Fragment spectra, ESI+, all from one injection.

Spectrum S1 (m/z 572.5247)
major at m/z 282.2794 [C18H36NO+]; 554.5146 [C34H68NO4+].
moderate at m/z 119.0872; 123.1173 [C9H15+]; 264.2684 [C18H34N+]; 265.2589; 283.2832; 300.2909 [C18H38NO2+]; 536.4996; 555.5161.
ID: Ion C34H70NO5+, likely [M+H]+ of C34H69NO5; structure open. RT 10.7 min.

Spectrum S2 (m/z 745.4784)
major at m/z 148.9976 [C2H7NaO4P+]; 619.4706; 745.4802 [C41H71NaO8P+ (precursor)].
moderate at m/z 467.2493; 597.4865 [C37H66NaO4+]; 598.4918; 620.4730.
minor at m/z 465.2358; 621.4798; 743.4611.
ID: Ion C41H71NaO8P+, likely [M+Na]+ of C41H71O8P; structure open. Likely class: Glycerophospholipids. RT 11.4 min.
Ranked candidates for C41H71O8P [M+Na]+: 0.30 CCC=CCC=CCC=CCCCCCCCC(=O)OC(COC(=O)CCCCCCCC=CCC=CCCCCC)COP(=O)(O)OCC; 0.70 other

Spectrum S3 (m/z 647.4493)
major at m/z 335.2192 [C18H32NaO4+].
moderate at m/z 336.2224; 337.2339.
minor at m/z 337.1052; 338.2364.
ID: Ion formula C36H64NaO8+; adduct and structure open. RT 6.4 min.

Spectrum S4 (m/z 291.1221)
major at m/z 83.0500 [C5H7O+]; 133.0647 [C9H9O+].
moderate at m/z 105.0699 [C8H9+]; 118.0412 [C8H6O+•]; 161.0630; 191.0695.
minor at m/z 115.0530; 134.0673; 176.0469; 209.0800.
ID: Ion formula C16H19O5+; adduct and structure open. Likely class: Benzodioxoles. RT 7.6 min.
Ranked candidates for C16H18O5 [M+H]+: 0.10 CC=C(C)C(=O)OCC=Cc1cc(OC)c2c(c1)OCO2 (in silico); 0.05 CC=C(C)C(=O)OC(=CC)c1cc(OC)c2c(c1)OCO2 (in silico); 0.04 COc1cc(C=CCOC(=O)C=C(C)C)cc2c1OCO2 (in silico); 0.81 other

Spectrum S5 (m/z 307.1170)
major at m/z 133.0646 [C9H9O+]; 191.0702 [C11H11O3+].
moderate at m/z 121.0650 [C8H9O+]; 137.0591 [C8H9O2+]; 149.0584; 165.0536; 176.0470 [C10H8O3+•]; 177.0539; 189.0924 [C12H13O2+]; 207.0644.
ID: Ion formula C16H19O6+; adduct and structure open. RT 6.9 min.

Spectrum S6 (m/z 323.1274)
major at m/z 203.0854 [C16H11+]; 231.0813 [C17H11O+]; 248.0828 [C17H12O2+•]; 259.0739; 260.0828 [C18H12O2+•]; 263.1054; 276.0780 [C18H12O3+•]; 291.1010 [C19H15O3+].
moderate at m/z 161.0595 [C10H9O2+]; 292.1071.
ID: Ion formula C20H19O4+; adduct and structure open. RT 6.4 min.

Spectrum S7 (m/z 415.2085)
major at m/z 255.1352 [C15H20NaO2+]; 315.1570 [C17H24NaO4+].
moderate at m/z 131.0883; 135.0808 [C9H11O+]; 145.1012 [C11H13+]; 187.1508; 203.1435 [C14H19O+]; 215.1416 [C13H20NaO+]; 233.1504; 316.1571.
ID: Ion C22H32NaO6+, likely [M+Na]+ of C22H32O6; structure open. RT 7.0 min.

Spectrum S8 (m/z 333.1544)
major at m/z 85.0297; 109.0288 [C6H5O2+]; 127.0390 [C6H7O3+].
moderate at m/z 69.0346 [C4H5O+]; 81.0347 [C5H5O+]; 87.0092; 97.0284 [C5H5O2+]; 99.0445 [C5H7O2+]; 129.0189 [C5H5O4+]; 213.0382.
ID: Ion formula C15H25O8+; adduct and structure open. RT 4.3 min.

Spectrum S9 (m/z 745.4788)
major at m/z 148.9971 [C2H7NaO4P+]; 619.4700; 745.4785 [C41H71NaO8P+ (precursor)].
moderate at m/z 465.2382 [C23H39NaO6P+]; 573.4877; 597.4874; 598.4886; 620.4744.
minor at m/z 467.2540 [C23H41NaO6P+]; 621.4777.
ID: Ion C41H71NaO8P+, likely [M+Na]+ of C41H71O8P; structure open. Likely class: Glycerophospholipids. RT 10.3 min.
Ranked candidates for C41H71O8P [M+Na]+: 0.30 CCC=CCC=CCC=CCCCCCCCC(=O)OC(COC(=O)CCCCCCCC=CCC=CCCCCC)COP(=O)(O)OCC; 0.70 other

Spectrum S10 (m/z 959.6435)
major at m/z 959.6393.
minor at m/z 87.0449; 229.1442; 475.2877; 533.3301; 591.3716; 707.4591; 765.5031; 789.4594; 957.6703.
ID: No confident match or formula. RT 11.5 min.

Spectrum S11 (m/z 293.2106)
major at m/z 91.0556; 105.0700 [C8H9+]; 107.0862 [C8H11+]; 133.1016 [C10H13+].
moderate at m/z 79.0551 [C6H7+]; 119.0852 [C9H11+]; 131.0857 [C10H11+]; 145.1019 [C11H13+]; 151.1116 [C10H15O+]; 275.1991.
ID: Ion formula C18H29O3+; adduct and structure open. RT 6.1 min.

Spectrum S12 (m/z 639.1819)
major at m/z 131.0486 [C9H7O+]; 163.0755 [C10H11O2+].
moderate at m/z 121.0291 [C7H5O2+]; 132.0523; 161.0606 [C10H9O2+]; 179.0708 [C10H11O3+]; 185.0564; 291.1020 [C19H15O3+]; 501.1518 [C27H26NaO8+]; 639.1848 [C34H32NaO11+ (precursor)].
ID: Ion C34H32NaO11+, likely [M+Na]+ of C34H32O11; structure open. Likely class: Furanoid lignans. RT 5.8 min.
Ranked candidates for C34H32O11 [M+Na]+: 0.16 COc1cc(C(O)C(COC(=O)c2ccc(O)cc2)Oc2ccc(C=CCOC(=O)c3ccc(O)cc3)cc2OC)ccc1O (in silico); 0.08 COc1ccc(C(O)C(COC(=O)c2ccc(O)cc2)Oc2ccc(C=CCOC(=O)c3ccc(O)cc3)cc2OC)cc1O (in silico); 0.76 other

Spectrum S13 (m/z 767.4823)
major at m/z 195.0024 [C3H9NaO6P+].
moderate at m/z 184.0730 [C9H12O4+•]; 573.4882; 597.4880; 767.4792 [C40H73NaO10P+ (precursor)].
minor at m/z 196.0079; 574.4850; 595.4713; 596.4810; 598.4933.
ID: Ion C40H73NaO10P+, likely [M+Na]+ of C40H73O10P; structure open. Likely class: Glycerophospholipids. RT 10.4 min.

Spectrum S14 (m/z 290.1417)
major at m/z 226.1259 [C12H20NOS+]; 244.1362 [C12H22NO2S+]; 290.1411 [C13H24NO4S+ (precursor)].
moderate at m/z 137.0960 [C9H13O+]; 154.1227 [C9H16NO+]; 172.1330 [C9H18NO2+]; 192.1382 [C12H18NO+]; 198.1488 [C11H20NO2+]; 210.1485 [C12H20NO2+]; 272.1324 [C13H22NO3S+].
ID: Ion C13H24NO4S+, likely [M+H]+ of C13H23NO4S; structure open. RT 3.7 min.
Ranked candidates for C13H23NO4S [M+H]+: 0.14 O=C(O)CCCCCCCC1NC(C(=O)O)CCS1 (in silico); 0.10 O=C(O)CCCCCC=CCNC(CCS)C(=O)O (in silico); 0.76 other

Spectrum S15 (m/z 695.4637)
major at m/z 597.4870 [C39H65O4+]; 598.4911.
moderate at m/z 262.2511; 523.4537 [C36H59O2+]; 541.4638 [C36H61O3+]; 599.4953; 695.4648 [C39H68O8P+ (precursor)].
minor at m/z 261.2192; 524.4542; 595.4723 [C39H63O4+].
ID: Ion C39H68O8P+, likely [M+H]+ of C39H67O8P; structure open. Likely class: Glycerophospholipids. RT 10.0 min.

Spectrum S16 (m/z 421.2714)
major at m/z 155.0099 [C3H8O5P+]; 183.0416 [C5H12O5P+].
moderate at m/z 98.9849 [H4O4P+].
minor at m/z 116.9937; 127.0152; 156.0149; 184.0451; 335.1825.
ID: Ion formula C21H42O6P+; adduct and structure open. This ion alone may not settle the call. RT 7.8 min.

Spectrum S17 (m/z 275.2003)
major at m/z 91.0553 [C7H7+]; 105.0702 [C8H9+]; 119.0859 [C9H11+]; 133.1007 [C10H13+]; 275.2000 [C18H27O2+ (precursor)].
moderate at m/z 117.0695 [C9H9+]; 131.0862 [C10H11+]; 145.1017 [C11H13+]; 147.1166 [C11H15+]; 159.1150.
ID: Ion formula C18H27O2+; adduct and structure open. Likely class: Fatty Acyls. RT 5.0 min.

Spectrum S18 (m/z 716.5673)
major at m/z 536.5039 [C34H66NO3+]; 537.5078; 554.5148 [C34H68NO4+].
moderate at m/z 262.2529 [C18H32N+]; 280.2631 [C18H34NO+]; 298.2739 [C18H36NO2+]; 316.2845 [C18H38NO3+]; 518.4922 [C34H64NO2+]; 555.5183; 575.5040 [C37H67O4+].
ID: Ion C40H78NO9+, likely [M+H]+ of C40H77NO9; structure open. Likely class: Fatty Acyls. RT 9.9 min.

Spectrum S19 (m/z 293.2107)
major at m/z 81.0713; 91.0541 [C7H7+]; 105.0704 [C8H9+]; 107.0863 [C8H11+]; 131.0854 [C10H11+]; 133.0995; 147.1160; 149.0962 [C10H13O+]; 151.1120 [C10H15O+]; 275.1995.
ID: Ion formula C18H29O3+; adduct and structure open. RT 5.0 min.

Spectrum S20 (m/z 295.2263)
major at m/z 93.0706 [C7H9+]; 95.0867 [C7H11+]; 105.0700 [C8H9+]; 107.0855 [C8H11+]; 147.1165 [C11H15+]; 151.1113 [C10H15O+]; 165.1267; 277.2160 [C18H29O2+].
moderate at m/z 81.0705 [C6H9+]; 133.1003.
ID: Ion formula C18H31O3+; adduct and structure open. RT 5.2 min.

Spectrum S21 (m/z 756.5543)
major at m/z 184.0730 [C5H15NO4P+]; 754.5444.
moderate at m/z 756.5517.
minor at m/z 185.0759.
ID: Ion C42H79NO8P+, likely [M+H]+ of C42H78NO8P; structure open. Likely class: Glycerophospholipids. RT 9.6 min.

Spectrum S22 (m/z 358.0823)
major at m/z 147.0437 [C9H7O2+].
moderate at m/z 119.0501; 257.0302 [C14H8FNOS+•].
minor at m/z 143.0028; 147.0048; 148.0491; 177.0536; 195.0659; 239.0232; 267.0381.
ID: Level 4: C15H14F3N3O2S | [M+H]+. RT 3.2 min.

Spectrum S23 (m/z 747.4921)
major at m/z 148.9971 [C2H7NaO4P+]; 621.4861; 747.4935 [C41H73NaO8P+ (precursor)].
moderate at m/z 599.5023; 600.5067; 622.4864; 744.4662; 745.1753; 745.4716; 745.5081.
ID: CCCCCC=CCC=CCCCCCCCC(=O)OCC(COP(=O)(O)OCC)OC(=O)CCCCCCCC=CCC=CCCCCC or a close isomer (C41H73O8P, [M+Na]+). Likely class: Glycerophospholipids. RT 13.1 min.
Ranked candidates for C41H73O8P [M+Na]+: 0.20 CCCCCC=CCC=CCCCCCCCC(=O)OCC(COP(=O)(O)OCC)OC(=O)CCCCCCCC=CCC=CCCCCC; 0.09 CCCCCC=CCC=CCC=CCC=CCCCC(=O)OC(COC(=O)CCCCCCCCCCCCCCC)COP(=O)(O)OCC; 0.03 CCCCC=CCC=CCCCCCCCC(=O)OCC(COP(=O)(O)OCC)OC(=O)CCCCCCCC=CCC=CCCCCCC; 0.68 other

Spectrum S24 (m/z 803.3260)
major at m/z 291.1222; 413.1569 [C21H26NaO7+].
moderate at m/z 83.0502 [C5H7O+]; 292.1254; 313.1044 [C16H18NaO5+]; 414.1608.
minor at m/z 293.1292; 314.1081; 331.1145; 415.1617.
ID: Ion formula C42H52NaO14+; adduct and structure open. Likely class: Benzodioxoles. RT 7.5 min.

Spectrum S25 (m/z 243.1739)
major at m/z 91.0547 [C7H7+]; 115.0545 [C9H7+].
moderate at m/z 105.0698 [C8H9+]; 116.0601; 117.0703 [C9H9+]; 128.0618 [C10H8+•]; 129.0688; 131.0841; 145.0656 [C10H9O+]; 243.1733 [C17H23O+ (precursor)].
ID: Ion formula C17H23O+; adduct and structure open. This ion alone may not settle the call. RT 7.0 min.

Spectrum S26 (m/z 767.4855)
major at m/z 195.0028 [C3H9NaO6P+].
moderate at m/z 573.4881; 595.4694; 765.4471; 767.4818 [C40H73NaO10P+ (precursor)].
minor at m/z 184.0754; 196.0063; 365.1032; 574.4923; 596.4755.
ID: Ion C40H73NaO10P+, likely [M+Na]+ of C40H73O10P; structure open. Likely class: Glycerophospholipids. RT 13.1 min.

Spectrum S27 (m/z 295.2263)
major at m/z 81.0709 [C6H9+]; 93.0704 [C7H9+]; 95.0861 [C7H11+]; 97.1018 [C7H13+]; 107.0860 [C8H11+]; 109.1020 [C8H13+]; 119.0856 [C9H11+]; 125.0959 [C8H13O+]; 133.1006 [C10H13+]; 277.2158 [C18H29O2+].
ID: Ion formula C18H31O3+; adduct and structure open. RT 6.4 min.

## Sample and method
Source given for the study: food metagenome
Acquired on: maXis
Food category: food_source_plant
Material: Carrots_raw
Extract: ethanol-water (19:1)
Method: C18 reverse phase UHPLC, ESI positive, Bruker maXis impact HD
Setting: solid material, frozen
Data set: GFOP - Food - Beverage - Data set 1
Keywords: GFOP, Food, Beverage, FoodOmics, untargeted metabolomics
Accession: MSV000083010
